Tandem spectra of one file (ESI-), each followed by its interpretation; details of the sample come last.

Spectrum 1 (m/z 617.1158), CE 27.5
strong (>30%): 125.0246 [C6H5O3-] 169.0144 [C7H5O5-] 617.1156 [C28H25O16- precursor]
medium (5-30%): 107.0141 123.0088 124.0171 [C6H4O3-•] 137.0246 [C7H5O3-] 151.0038 151.0402 [C8H7O3-] 168.0067 295.0473 [C13H11O8-] 313.0570 [C13H13O9-] 465.0689 [C20H17O13-]
weak (<5%): 447.0936 [C21H19O11-]
Interpretation: Ion C28H25O16-, likely [M-H]- of C28H26O16; structure open.

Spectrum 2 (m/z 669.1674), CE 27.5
strong (>30%): 239.0563 [C11H11O6-]
medium (5-30%): 69.0591 107.0503 [C7H7O-] 133.0661 [C9H9O-] 149.0610 [C9H9O2-] 177.0559 [C10H9O3-] 179.0351 [C9H7O4-]
weak (<5%): 72.9932 87.0088 91.0554 211.0255 240.0601 271.0463 429.1028 [C18H21O12-]
Interpretation: Ion C29H33O18-, likely [M-H]- of C29H34O18; structure open.

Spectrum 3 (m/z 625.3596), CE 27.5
strong (>30%): 59.0139 [C2H3O2-] 71.0139 [C3H3O2-] 83.0503 [C5H7O-] 89.0245 [C3H5O3-] 101.0245 [C4H5O3-] 119.0352 [C4H7O4-] 159.1028 [C8H15O3-] 625.3596 [C33H53O11- precursor]
medium (5-30%): 57.0345 [C3H5O-] 85.0296 [C4H5O2-] 113.0246 [C5H5O3-] 179.0564 [C6H11O6-] 445.2969 [C27H41O5-] 465.2496 [C25H37O8-]
Interpretation: Ion C33H53O11-, likely [M-H]- of C33H54O11; structure open. Likely class: Steroids and steroid derivatives.

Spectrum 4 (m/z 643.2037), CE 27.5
strong (>30%): 125.0247 [C6H5O3-] 169.0144 [C7H5O5-] 643.2035 [C32H35O14- precursor]
medium (5-30%): 59.0139 [C2H3O2-] 107.0141 123.0090 124.0169 [C6H4O3-•] 151.0039 165.0194 [C8H5O4-] 168.0067 [C7H4O5-•] 195.0663 [C10H11O4-]
weak (<5%): 71.0139 [C3H3O2-] 140.0121 283.0457 [C12H11O8-]
Interpretation: Ion C32H35O14-, likely [M-H]- of C32H36O14; structure open.

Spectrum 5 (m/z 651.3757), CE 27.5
strong (>30%): 59.0139 [C2H3O2-] 71.0139 [C3H3O2-] 591.3542 [C33H51O9- (loss of C2H4O2)]
medium (5-30%): 73.0295 [C3H5O2-] 85.0296 [C4H5O2-] 89.0245 [C3H5O3-] 101.0246 [C4H5O3-] 113.0246 [C5H5O3-] 125.0246 [C6H5O3-] 169.0146 [C7H5O5-] 247.1706 [C16H23O2-] 285.1862 [C19H25O2-] 489.2864 [C28H41O7-] 609.3651 [C33H53O10- (loss of C2H2O)]
Interpretation: Ion formula C35H55O11-; adduct and structure open.

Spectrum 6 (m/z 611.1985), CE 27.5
strong (>30%): 88.9881 [C2HO4-] 169.0143 [C7H5O5-] 211.0249 [C9H7O6-] 271.0461 [C11H11O8-] 331.0673 [C13H15O10-] 521.2035 [C26H33O11- (loss of C2H2O4)]
medium (5-30%): 59.0138 [C2H3O2-] 60.9931 [CHO3-] 116.9287 124.0165 125.0245 [C6H5O3-] 168.0065 [C7H4O5-•]
weak (<5%): 107.0140 123.0092
Interpretation: Ion formula C28H35O15-; adduct and structure open.

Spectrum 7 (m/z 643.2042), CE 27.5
strong (>30%): 125.0247 [C6H5O3-] 169.0145 [C7H5O5-] 301.0567 [C12H13O9-] 643.2037 [C32H35O14- precursor]
medium (5-30%): 59.0139 [C2H3O2-] 107.0140 124.0167 [C6H4O3-•] 151.0041 168.0068 211.0255 [C9H7O6-] 283.0973 [C17H15O4-] 311.0932 [C18H15O5-] 326.1160 [C19H18O5-•] 481.3181
Interpretation: Ion C32H35O14-, likely [M-H]- of C32H36O14; structure open.

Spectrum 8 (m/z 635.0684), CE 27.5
strong (>30%): 125.0246 [C6H5O3-] 151.0038 178.9987 259.0248 [C13H7O6-] 287.0201 315.0150 509.0366 [C24H13O13-]
medium (5-30%): 59.0139 [C2H3O2-] 107.0141 177.0196 [C9H5O4-] 245.0092 260.0321 [C13H8O6-•] 329.0303 [C16H9O8-] 423.0363 [C21H11O10-]
Interpretation: Ion C30H19O16-, likely [M-H]- of C30H20O16; structure open.
Ranked candidates for C30H20O16 [M-H]-: O=C1c2c(O)cc(O)cc2OC(c2cc(O)c(O)c(O)c2-c2c(-c3oc4cc(O)cc(O)c4c(=O)c3O)cc(O)c(O)c2O)C1O (in silico) (19%) | not listed (81%)

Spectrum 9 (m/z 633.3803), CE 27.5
strong (>30%): 145.0297 [C9H5O2-] 633.3803 [C39H53O7- precursor]
medium (5-30%): 117.0348 [C8H5O-]
weak (<5%): 119.0505 [C8H7O-]
Interpretation: Ion C39H53O7-, likely [M-H]- of C39H54O7; structure open.
Ranked candidates for C39H54O7 [M-H]-: 3-O-trans-p-coumaroyltormentic acid, CC1CCC2(C(=O)O)CCC3(C)C(=CCC4C5(C)CC(O)C(OC(=O)C=Cc6ccc(O)cc6)C(C)(C)C5CCC43C)C2C1(C)O (18%) | 3-O-Coumaroylarjunolic acid, CC1(C)CCC2(C(=O)O)CCC3(C)C(=CCC4C5(C)CC(O)C(OC(=O)C=Cc6ccc(O)cc6)C(C)(CO)C5CCC43C)C2C1 (4%) | CC12C=C3CC(=O)C4C(C)(COC(=O)C=Cc5ccc(O)cc5)C(O)CCC4(C)C3CCC1C1(C)CCC(O)C(C)(CO)C1CC2 (3%) | not listed (75%)

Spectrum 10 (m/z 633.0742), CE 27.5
strong (>30%): 275.0201 [C13H7O7-] 300.9993 633.0742 [C27H21O18- precursor]
medium (5-30%): 125.0247 [C6H5O3-] 169.0145 [C7H5O5-] 201.0197 203.0354 [C11H7O4-] 229.0143 257.0093 258.0167
weak (<5%): 173.0243 175.0401 231.0301 [C12H7O5-] 249.0406
Interpretation: Ion C27H21O18-, likely [M-H]- of C27H22O18; structure open. Likely class: Tannins.

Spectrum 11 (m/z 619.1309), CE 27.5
strong (>30%): 125.0246 [C6H5O3-] 169.0144 [C7H5O5-] 305.0670 [C15H13O7-] 467.1196 [C21H23O12-] 619.1306 [C28H27O16- precursor]
medium (5-30%): 107.0139 123.0091 123.0455 [C7H7O2-] 153.0559 [C8H9O3-] 313.0569 [C13H13O9-]
weak (<5%): 124.0168 135.0454 151.0036 168.0063
Interpretation: Ion formula C28H27O16-; adduct and structure open.

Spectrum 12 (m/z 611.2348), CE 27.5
strong (>30%): 150.0325 [C8H6O3-•] 165.0559 [C9H9O3-] 195.0665 [C10H11O4-]
medium (5-30%): 59.0138 [C2H3O2-] 122.0376 [C7H6O2-•] 125.0247 [C6H5O3-] 149.0246 [C8H5O3-] 169.0144 [C7H5O5-] 180.0431 355.1404 [C17H23O8-] 373.1509 [C17H25O9-] 503.1924 [C26H31O10-] 521.2034 [C26H33O11- (loss of C3H6O3)] 563.2141 [C28H35O12- (loss of CH4O2)]
Interpretation: Ion C29H39O14-, likely [M-H]- of C29H40O14; structure open.

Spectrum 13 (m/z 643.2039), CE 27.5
strong (>30%): 125.0247 [C6H5O3-] 169.0145 [C7H5O5-] 643.2034 [C32H35O14- precursor]
medium (5-30%): 59.0139 [C2H3O2-] 71.0139 [C3H3O2-] 107.0141 123.0090 124.0169 [C6H4O3-•] 151.0040 165.0197 [C8H5O4-] 168.0066 [C7H4O5-•] 283.0469 [C12H11O8-]
weak (<5%): 140.0120 223.0250 [C10H7O6-]
Interpretation: Ion C32H35O14-, likely [M-H]- of C32H36O14; structure open.

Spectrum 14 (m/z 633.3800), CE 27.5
strong (>30%): 161.0246 [C9H5O3-] 633.3799 [C39H53O7- precursor]
medium (5-30%): 133.0297 [C8H5O2-]
weak (<5%): 134.0373 135.0455 [C8H7O2-] 179.0352
Interpretation: Ion C39H53O7-, likely [M-H]- of C39H54O7; structure open. Likely class: Prenol lipids.

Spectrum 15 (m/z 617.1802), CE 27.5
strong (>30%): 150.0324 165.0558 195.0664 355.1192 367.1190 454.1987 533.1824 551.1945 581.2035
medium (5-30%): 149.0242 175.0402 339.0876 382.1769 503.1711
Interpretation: Unassigned.

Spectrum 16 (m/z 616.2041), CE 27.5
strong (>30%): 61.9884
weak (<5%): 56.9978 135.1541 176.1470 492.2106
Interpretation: Not annotated.

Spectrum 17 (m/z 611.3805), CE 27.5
strong (>30%): 59.0138 [C2H3O2-] 71.0139 [C3H3O2-] 611.3806 [C33H55O10- precursor]
medium (5-30%): 73.0295 [C3H5O2-] 85.0296 [C4H5O2-] 89.0245 [C3H5O3-] 101.0245 [C4H5O3-] 113.0246 [C5H5O3-] 119.0350 [C4H7O4-] 161.0457 [C6H9O5-]
weak (<5%): 57.0345 [C3H5O-] 83.0139 [C4H3O2-] 95.0138 [C5H3O2-] 99.0089 [C4H3O3-]
Interpretation: Ion C33H55O10-, likely [M-H]- of C33H56O10; structure open. Likely class: Steroids and steroid derivatives.
Ranked candidates for C33H56O10 [M-H]-: Tenuifolioside B, CC(C)CCC(O)C(C)(O)C1CCC2(O)C3CC(=O)C4CC(OC5OC(CO)C(O)C(O)C5O)CCC4(C)C3CCC12C (37%) | CC(C)CCC(OC1OC(CO)C(O)C(O)C1O)C(C)(O)C1CCC2(O)C3CC(=O)C4CC(O)CCC4(C)C3CCC12C (11%) | CC(C)C(O)C(O)CC(C)C1C(O)CC2C3CC(=O)C4CC(OC5OC(CO)C(O)C(O)C5O)CCC4(C)C3CCC21C (4%) | not listed (48%)

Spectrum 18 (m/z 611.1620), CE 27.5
strong (>30%): 82.9542 125.0246 [C6H5O3-] 167.0351 [C8H7O4-] 209.0457 [C10H9O5-] 239.0563 [C11H11O6-] 269.0670 [C12H13O7-] 371.0772 [C19H15O8-]
medium (5-30%): 83.0139 [C4H3O2-] 123.0454 [C7H7O2-] 179.0351 [C9H7O4-] 197.0459 [C9H9O5-] 329.0889 [C14H17O9-] 401.0884 [C20H17O9-] 491.1195 [C23H23O12-]
Interpretation: Ion C27H31O16-, likely [M-H]- of C27H32O16; structure open.

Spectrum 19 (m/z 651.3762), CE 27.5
strong (>30%): 59.0138 [C2H3O2-] 591.3542 [C33H51O9- (loss of C2H4O2)]
medium (5-30%): 71.0139 [C3H3O2-] 73.0295 [C3H5O2-] 85.0295 [C4H5O2-] 89.0245 [C3H5O3-] 101.0246 [C4H5O3-] 113.0246 [C5H5O3-] 125.0245 [C6H5O3-] 178.9989 303.1969 [C19H27O3-] 592.3561 609.3655 [C33H53O10- (loss of C2H2O)] 651.3787 [C35H55O11- precursor]
Interpretation: Ion formula C35H55O11-; adduct and structure open.

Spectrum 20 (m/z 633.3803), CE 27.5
strong (>30%): 145.0297 [C9H5O2-] 633.3799 [C39H53O7- precursor]
medium (5-30%): 117.0351 [C8H5O-]
weak (<5%): 51.0603 61.9882 119.0502 163.0394 300.9985 314.7278
Interpretation: Ion C39H53O7-, likely [M-H]- of C39H54O7; structure open.
Ranked candidates for C39H54O7 [M-H]-: 3-O-trans-p-coumaroyltormentic acid, CC1CCC2(C(=O)O)CCC3(C)C(=CCC4C5(C)CC(O)C(OC(=O)C=Cc6ccc(O)cc6)C(C)(C)C5CCC43C)C2C1(C)O (18%) | 3-O-Coumaroylarjunolic acid, CC1(C)CCC2(C(=O)O)CCC3(C)C(=CCC4C5(C)CC(O)C(OC(=O)C=Cc6ccc(O)cc6)C(C)(CO)C5CCC43C)C2C1 (4%) | CC12C=C3CC(=O)C4C(C)(COC(=O)C=Cc5ccc(O)cc5)C(O)CCC4(C)C3CCC1C1(C)CCC(O)C(C)(CO)C1CC2 (3%) | not listed (75%)

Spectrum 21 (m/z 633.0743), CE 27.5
strong (>30%): 300.9992 633.0743 [C27H21O18- precursor]
medium (5-30%): 229.0144 249.0405 [C12H9O6-] 257.0093 275.0201 [C13H7O7-] 463.0523 [C20H15O13-]
weak (<5%): 123.0088 125.0245 [C6H5O3-] 169.0146 [C7H5O5-] 185.0242 231.0299 299.9908 302.0024
Interpretation: Ion C27H21O18-, likely [M-H]- of C27H22O18; structure open. Likely class: Tannins.

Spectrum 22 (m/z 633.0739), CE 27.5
strong (>30%): 275.0199 [C13H7O7-] 300.9991 633.0737 [C27H21O18- precursor]
medium (5-30%): 125.0246 [C6H5O3-] 169.0143 [C7H5O5-] 203.0350 [C11H7O4-] 229.0142 231.0299 [C12H7O5-] 249.0404 [C12H9O6-] 257.0092
weak (<5%): 123.0091 201.0195 299.9915 481.0622 [C20H17O14-]
Interpretation: Ion C27H21O18-, likely [M-H]- of C27H22O18; structure open. Likely class: Tannins.

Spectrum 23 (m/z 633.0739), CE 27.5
strong (>30%): 275.0201 [C13H7O7-] 300.9993 633.0742 [C27H21O18- precursor]
medium (5-30%): 125.0246 [C6H5O3-] 169.0148 [C7H5O5-] 201.0193 203.0354 [C11H7O4-] 229.0143 231.0301 [C12H7O5-] 257.0094 258.0169
weak (<5%): 185.0245 249.0402 [C12H9O6-] 302.0031
Interpretation: Ion C27H21O18-, likely [M-H]- of C27H22O18; structure open. Likely class: Tannins.

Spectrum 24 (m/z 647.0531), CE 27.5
strong (>30%): 163.0402 [C9H7O3-] 191.0352 [C10H7O4-] 235.0249 [C11H7O6-] 261.0044 575.0684 [C25H19O16- (loss of C2O3)]
medium (5-30%): 125.0247 [C6H5O3-] 135.0453 [C8H7O2-] 147.0455 [C9H7O2-] 161.0245 [C9H5O3-] 169.0143 [C7H5O5-] 189.0194 217.0143 361.0570 [C17H13O9-] 405.0465 [C18H13O11-]
Interpretation: Ion C27H19O19-, likely [M-H]- of C27H20O19; structure open.

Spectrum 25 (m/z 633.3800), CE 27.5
strong (>30%): 145.0297 [C9H5O2-] 633.3801 [C39H53O7- precursor]
medium (5-30%): 117.0348 [C8H5O-]
weak (<5%): 69.0652 119.0504 163.0406
Interpretation: Ion C39H53O7-, likely [M-H]- of C39H54O7; structure open.
Ranked candidates for C39H54O7 [M-H]-: 3-O-trans-p-coumaroyltormentic acid, CC1CCC2(C(=O)O)CCC3(C)C(=CCC4C5(C)CC(O)C(OC(=O)C=Cc6ccc(O)cc6)C(C)(C)C5CCC43C)C2C1(C)O (18%) | 3-O-Coumaroylarjunolic acid, CC1(C)CCC2(C(=O)O)CCC3(C)C(=CCC4C5(C)CC(O)C(OC(=O)C=Cc6ccc(O)cc6)C(C)(CO)C5CCC43C)C2C1 (4%) | CC12C=C3CC(=O)C4C(C)(COC(=O)C=Cc5ccc(O)cc5)C(O)CCC4(C)C3CCC1C1(C)CCC(O)C(C)(CO)C1CC2 (3%) | not listed (75%)

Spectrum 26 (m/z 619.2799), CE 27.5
strong (>30%): 171.1028 [C9H15O3-] 172.1060 209.1184 [C12H17O3-] 210.1220 215.1189 [C13H15N2O-] 241.0983 [C14H13N2O2-] 303.0987 [C15H15N2O5-] 454.1981 [C24H28N3O6-] 468.1780 [C24H26N3O7-] 619.2776 [C33H39N4O8- precursor]
medium (5-30%): 59.0138 [C2H3O2-] 150.0925 [C9H12NO-] 285.0889 [C15H13N2O4-] 436.1878 [C24H26N3O5-]
Interpretation: Ion formula C33H39N4O8-; adduct and structure open.

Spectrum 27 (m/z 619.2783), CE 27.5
strong (>30%): 215.1189 [C13H15N2O-] 241.0983 [C14H13N2O2-] 303.0988 [C15H15N2O5-] 454.1987 [C24H28N3O6-] 468.1777 [C24H26N3O7-] 619.2791 [C33H39N4O8- precursor]
medium (5-30%): 150.0925 [C9H12NO-] 213.1032 [C13H13N2O-] 259.1084 [C14H15N2O3-] 285.0879 [C15H13N2O4-] 286.0969 [C15H14N2O4-•] 375.1730 [C23H23N2O3-] 393.1831 [C23H25N2O4-] 436.1886 [C24H26N3O5-]
Interpretation: Ion formula C33H39N4O8-; adduct and structure open.

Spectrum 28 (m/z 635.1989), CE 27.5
strong (>30%): 125.0247 [C6H5O3-] 169.0145 [C7H5O5-] 635.1979 [C30H35O15- precursor]
medium (5-30%): 107.0141 123.0090 124.0168 [C6H4O3-•] 151.0039 168.0066 [C7H4O5-•] 465.1764 [C23H29O10-] 483.1881 [C23H31O11-]
weak (<5%): 59.0139 [C2H3O2-] 111.0089 [C5H3O3-] 139.0035 140.0117
Interpretation: Ion C30H35O15-, likely [M-H]- of C30H36O15; structure open.
Ranked candidates for C30H36O15 [M-H]-: CC(C)(O)C1CC=C(COC2OC(COC(=O)c3cc(O)c(O)c(O)c3)C(OC(=O)c3cc(O)c(O)c(O)c3)C(O)C2O)CC1 (11%) | not listed (89%)

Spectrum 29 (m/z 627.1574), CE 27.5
strong (>30%): 125.0246 [C6H5O3-] 167.0351 [C8H7O4-] 209.0456 [C10H9O5-] 239.0563 [C11H11O6-] 387.0724 [C19H15O9-]
medium (5-30%): 123.0453 [C7H7O2-] 133.0297 [C8H5O2-] 179.0349 [C9H7O4-] 197.0455 [C9H9O5-] 269.0669 [C12H13O7-] 277.0354 [C13H9O7-] 329.0882 [C14H17O9-] 417.0829 [C20H17O10-] 507.1132 [C23H23O13-]
Interpretation: Ion C27H31O17-, likely [M-H]- of C27H32O17; structure open.

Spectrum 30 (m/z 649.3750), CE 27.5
strong (>30%): 145.0296 [C9H5O2-] 649.3754 [C39H53O8- precursor]
medium (5-30%): 117.0347 [C8H5O-] 133.0295 [C8H5O2-] 161.0244 [C9H5O3-]
weak (<5%): 61.9882 119.0502 [C8H7O-] 135.0454 160.8421 162.8391 163.0401 [C9H7O3-]
Interpretation: Ion C39H53O8-, likely [M-H]- of C39H54O8; structure open.

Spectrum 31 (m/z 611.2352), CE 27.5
strong (>30%): 59.0139 [C2H3O2-] 71.0138 [C3H3O2-] 149.0246 [C8H5O3-] 150.0324 [C8H6O3-•] 165.0559 [C9H9O3-] 195.0664 [C10H11O4-] 495.2239 [C25H35O10-] 503.1926 [C26H31O10-] 521.2028 [C26H33O11- (loss of C3H6O3)]
medium (5-30%): 73.0295 [C3H5O2-] 101.0246 [C4H5O3-] 122.0375 [C7H6O2-•] 355.1400 [C17H23O8-] 563.2140 [C28H35O12- (loss of CH4O2)]
Interpretation: Ion C29H39O14-, likely [M-H]- of C29H40O14; structure open.

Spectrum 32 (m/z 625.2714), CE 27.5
strong (>30%): 59.0139 [C2H3O2-] 209.1184 [C12H17O3-] 397.1354 [C15H25O12-]
medium (5-30%): 71.0138 [C3H3O2-] 83.0505 [C5H7O-] 89.0245 [C3H5O3-] 101.0244 [C4H5O3-] 113.0249 [C5H5O3-] 119.0351 [C4H7O4-] 125.0248 [C6H5O3-] 227.1290 [C12H19O4-] 299.9917 300.9989 415.1463 [C15H27O13-]
Interpretation: Ion formula C27H45O16-; adduct and structure open.

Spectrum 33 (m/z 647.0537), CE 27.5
strong (>30%): 125.0246 [C6H5O3-] 163.0401 [C9H7O3-] 191.0351 [C10H7O4-] 235.0248 [C11H7O6-] 261.0042 575.0681 [C25H19O16- (loss of C2O3)]
medium (5-30%): 135.0453 [C8H7O2-] 145.0299 [C9H5O2-] 147.0451 [C9H7O2-] 161.0248 [C9H5O3-] 169.0143 [C7H5O5-] 189.0196 217.0147 361.0577 [C17H13O9-]
Interpretation: Ion C27H19O19-, likely [M-H]- of C27H20O19; structure open.

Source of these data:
Species named by the depositors: Stachyurus yunnanensis
Instrument: Q Exactive
Title: Reference metabolome of Stachyurus yunnanensis, several tissues, redundant spectra removed
